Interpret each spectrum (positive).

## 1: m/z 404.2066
strong (>30%): 105.070 [C8H9+] 121.065 [C8H9O+] 267.123 [C14H19O5+] 387.180 [C22H27O6+ (NH3 lost)] 404.207 [C22H30NO6+ precursor]
medium (5-30%): 69.035 93.070 [C7H9+] 119.049 [C8H7O+] 129.054 [C6H9O3+] 147.065 [C6H11O4+] 281.103 [C14H17O6+] 369.169 [C22H25O5+ (H2O + NH3 lost)]
weak (<5%): 57.036 77.040 79.055 81.034 83.050 85.029 91.054 99.045 103.054 111.044 [C6H7O2+] 127.038 249.112 263.090 265.106 385.954
Annotation: C22H30NO6+; most likely C22H26O6 as [M+NH4]+. No structure assigned. Retention 0.5 min.
Ranked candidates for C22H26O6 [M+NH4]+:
Cc1ccc(C2OC3COC(c4ccc(C)cc4)OC3C(C(O)CO)O2)cc1 0.47
Cc1cccc(C2OC3COC(c4cccc(C)c4)OC3C(C(O)CO)O2)c1 0.06
Cc1ccccc1C1OC2COC(c3ccccc3C)OC2C(C(O)CO)O1 0.05
Cc1ccc(C2OCC(C3OC(c4ccc(C)cc4)OC3C(O)CO)O2)cc1 0.04
not listed 0.38

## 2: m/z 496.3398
strong (>30%): 184.073 [C5H15NO4P+] 496.339 [C24H51NO7P+ precursor]
medium (5-30%): 104.107 [C5H14NO+] 478.329 [C24H49NO6P+ (H2O lost)]
weak (<5%): 60.082 86.098 125.000 [C2H6O4P+] 166.063 258.110 313.273 [C19H37O3+] 419.256 494.760
Annotation: Lipid: LPC 16:0 (C24H50NO7P, [M+H]+). Branching and the place of the chain on the backbone are not determined. Retention 1.5 min.

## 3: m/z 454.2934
strong (>30%): 313.273 [C19H37O3+] 454.292 [C21H45NO7P+ precursor]
medium (5-30%): 282.279 [C18H36NO+] 393.241 [C19H38O6P+ (C2H7NO lost)] 436.282 [C21H43NO6P+ (H2O lost)]
weak (<5%): 62.062 155.008 216.060 239.238 257.247
Annotation: Fragments are those of a lysophosphatidylethanolamine. Mass fits LPE 16:0, C21H44NO7P, as [M+H]+. Branching and the place of the chain on the backbone are not determined. Retention 1.6 min.

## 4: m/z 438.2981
strong (>30%): 266.284 [C18H36N+] 438.298 [C21H45NO6P+ precursor]
medium (5-30%): 284.295 [C18H38NO+] 420.288 [C21H43NO5P+ (H2O lost)]
weak (<5%): 84.082 [C5H10N+] 155.009 198.053 [C5H13NO5P+] 239.147 319.194 364.261 [C18H39NO4P+ (C3H6O2 lost)] 395.255
Annotation: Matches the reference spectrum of LPE O-16:1: C21H44NO6P, ion [M+H]+. Belongs to ether lysophosphatidylethanolamine. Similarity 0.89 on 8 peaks. Retention 1.9 min.

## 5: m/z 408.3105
strong (>30%): 149.022 [C8H5O3+] 195.122 391.282 [C24H39O4+ (NH3 lost)] 391.344
medium (5-30%): 88.111 [C5H14N+] 89.059 107.082 121.025 130.157 133.087 151.101 167.034 [C8H7O4+] 177.107 221.176 [C11H25O4+] 248.151 250.177 251.050 279.161 [C16H23O4+] 281.230 307.199 326.209 332.218 334.255 349.226 373.307 391.210 391.322 391.378
weak (<5%): 57.071 130.106 220.113 228.117 266.167 266.192 307.184 350.199
Annotation: The ion is C24H42NO4+. Class: Benzene and substituted derivatives. Retention 2.0 min.
Ranked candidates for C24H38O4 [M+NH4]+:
Dioctyl Phthalate, CCCCCCCCOC(=O)c1ccccc1C(=O)OCCCCCCCC 0.12
Bis(2-ethylhexyl) terephthalate, CCCCC(CC)COC(=O)c1ccc(C(=O)OCC(CC)CCCC)cc1 0.08
CCCCCCC(C)OC(=O)c1ccccc1C(=O)OC(C)CCCCCC 0.04
not listed 0.76

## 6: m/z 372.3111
strong (>30%): 245.226 [C18H29+] 263.236 [C18H31O+] 337.272 [C21H37O3+ (H2O + NH3 lost)] 355.282 [C21H39O4+ (NH3 lost)] 372.312 [C21H42NO4+ precursor]
medium (5-30%): 67.056 81.071 95.086 [C7H11+] 109.101 [C8H13+] 121.101 [C9H13+] 149.131 [C11H17+] 161.131 [C12H17+] 163.148 [C12H19+] 175.148 [C13H19+] 323.256 [C20H35O3+ (CH7NO lost)]
weak (<5%): 59.062 69.072 79.055 83.086 91.055 97.102 107.087 119.085 123.118 [C9H15+] 133.102 [C10H13+] 135.117 [C10H15+] 137.134 147.117 151.148 165.164 179.180 189.161 217.189 281.241 305.250 355.105
Annotation: The ion is C21H42NO4+. Class: Fatty Acyls. Retention 2.1 min.

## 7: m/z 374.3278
strong (>30%): 247.242 [C18H31+] 265.252 [C18H33O+] 339.289 [C21H39O3+ (H2O + NH3 lost)] 357.299 [C21H41O4+ (NH3 lost)]
medium (5-30%): 69.072 81.071 83.087 95.086 [C7H11+] 109.101 [C8H13+] 121.101 [C9H13+] 135.116 [C10H15+] 149.132 [C11H17+] 283.263 [C18H35O2+ (C3H9NO2 lost)] 374.326 [C21H44NO4+ precursor]
weak (<5%): 55.058 57.073 67.056 71.087 79.055 93.070 97.065 97.102 [C7H13+] 107.086 111.079 111.117 123.117 125.096 137.132 139.112 151.148 153.127 163.147 [C12H19+] 165.164 167.142 177.164 191.178
Annotation: The ion is C21H44NO4+. Class: Glycerolipids. Retention 2.7 min.

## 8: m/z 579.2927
strong (>30%): 301.140 [C16H22NaO4+]
medium (5-30%): 579.296 [C32H44NaO8+ precursor]
weak (<5%): 283.167
Annotation: The ion is C32H44NaO8+. Retention 4.6 min.

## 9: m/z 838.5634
strong (>30%): 337.273 [C21H37O3+] 387.288 [C25H39O3+] 838.557 [C46H81NO10P+ precursor]
medium (5-30%): 653.544 821.532 [C46H78O10P+ (NH3 lost)]
weak (<5%): 119.081 184.073 [C5H15NO4P+] 231.203 338.280 339.286 341.311 361.273 [C23H37O3+] 363.292 365.296 369.275 385.274 386.274 561.500 565.490 649.521 649.545 655.461 778.409 778.433 778.473 778.511 779.455 779.479 780.484 780.582 785.515 803.493 803.529 820.542 820.578 820.618
Annotation: The ion is C46H81NO10P+. Class: Glycerophospholipids. Retention 5.0 min.

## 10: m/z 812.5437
strong (>30%): 313.273 [C19H37O3+] 385.276 795.518 [C44H76O10P+ (NH3 lost)] 812.542 [C44H79NO10P+ precursor]
medium (5-30%): 623.501 777.511 [C44H74O9P+ (H2O + NH3 lost)]
weak (<5%): 184.075 339.288 [C21H39O3+] 341.307 359.257 623.531 627.524 671.489 671.567 752.485 754.531 759.484 794.577 794.625
Annotation: The ion is C44H79NO10P+. Class: Glycerophospholipids. Retention 5.1 min.

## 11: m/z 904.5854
strong (>30%): 627.536 [C41H71O4+]
medium (5-30%): 887.565 [C47H84O13P+ (NH3 lost)] 904.596 [C47H87NO13P+ precursor]
Annotation: C47H87NO13P+; most likely C47H83O13P as [M+NH4]+. No structure assigned. Class: Glycerophospholipids. Retention 5.7 min.

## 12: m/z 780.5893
strong (>30%): 389.306 [C25H41O3+] 780.590 [C45H83NO7P+ precursor]
medium (5-30%): 364.262 392.293 417.337 [C27H45O3+] 639.571 [C43H75O3+]
weak (<5%): 266.283 279.268 294.314 307.299 363.292 390.277 391.324 [C28H41N+•] 466.334 512.316 [C27H47NO6P+] 540.346 [C29H51NO6P+] 721.579 762.578 [C45H81NO6P+ (H2O lost)]
Annotation: C45H83NO7P+; most likely C45H82NO7P as [M+H]+. No structure assigned. Class: Glycerophospholipids. Retention 7.5 min.

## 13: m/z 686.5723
strong (>30%): 339.290 [C21H39O3+] 387.291 [C25H39O3+] 669.546 [C43H73O5+ (NH3 lost)] 686.573 [C43H76NO5+ precursor]
medium (5-30%): 295.242 [C22H31+] 313.253 [C22H33O+] 651.535 [C43H71O4+ (H2O + NH3 lost)]
weak (<5%): 119.086 121.102 131.085 133.101 135.117 145.101 147.117 149.023 149.132 159.116 161.132 163.149 171.116 173.133 175.148 185.132 187.149 199.148 201.164 213.163 215.180 [C16H23+] 225.163 229.195 247.242 265.254 279.161 369.279 391.284 [C24H39O4+] 405.301
Annotation: [M+NH4]+ of DG 18:1_22:5, C43H72O5 (rule-based lipid annotation). Retention 7.7 min.

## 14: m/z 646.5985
strong (>30%): 611.558 [C38H75O5+ (H2O + NH3 lost)]
medium (5-30%): 264.268 [C18H34N+] 313.273 [C19H37O3+] 387.312 628.594
weak (<5%): 265.269 266.277 282.280 339.284 363.286 537.523 [C35H69O3+] 610.598 611.876 628.525 629.518 629.535 629.580 629.605
Annotation: C38H80NO6+; most likely C38H76O6 as [M+NH4]+. No structure assigned. Class: Glycerolipids. Retention 7.8 min.
Ranked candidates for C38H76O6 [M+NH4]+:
CCCCCCCCCCCCCCCCOCC(O)COCC(O)COC(=O)CCCCCCCCCCCCCCC (in silico) 0.10
CCCCCCCCCCCCCCCCOCC(COCC(O)CO)OC(=O)CCCCCCCCCCCCCCC (in silico) 0.04
not listed 0.86

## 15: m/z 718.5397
strong (>30%): 577.519 [C37H69O4+] 603.535 718.542 [C39H77NO8P+ precursor]
medium (5-30%): 701.515 [C39H74O8P+ (NH3 lost)]
weak (<5%): 265.250 419.256
Annotation: [M+H]+ of PE 34:1, C39H76NO8P (rule-based lipid annotation). Retention 12.5 min.

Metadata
Organism: Mus musculus
Material: macrophages
Genotype: wild type
Treatment: palmitate + oleate
Method: QTOF positive mode
Dataset: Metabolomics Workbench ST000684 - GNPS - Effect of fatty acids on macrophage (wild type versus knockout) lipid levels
Tags: Metabolomics Workbench, ST000684, MS analysis
Accession: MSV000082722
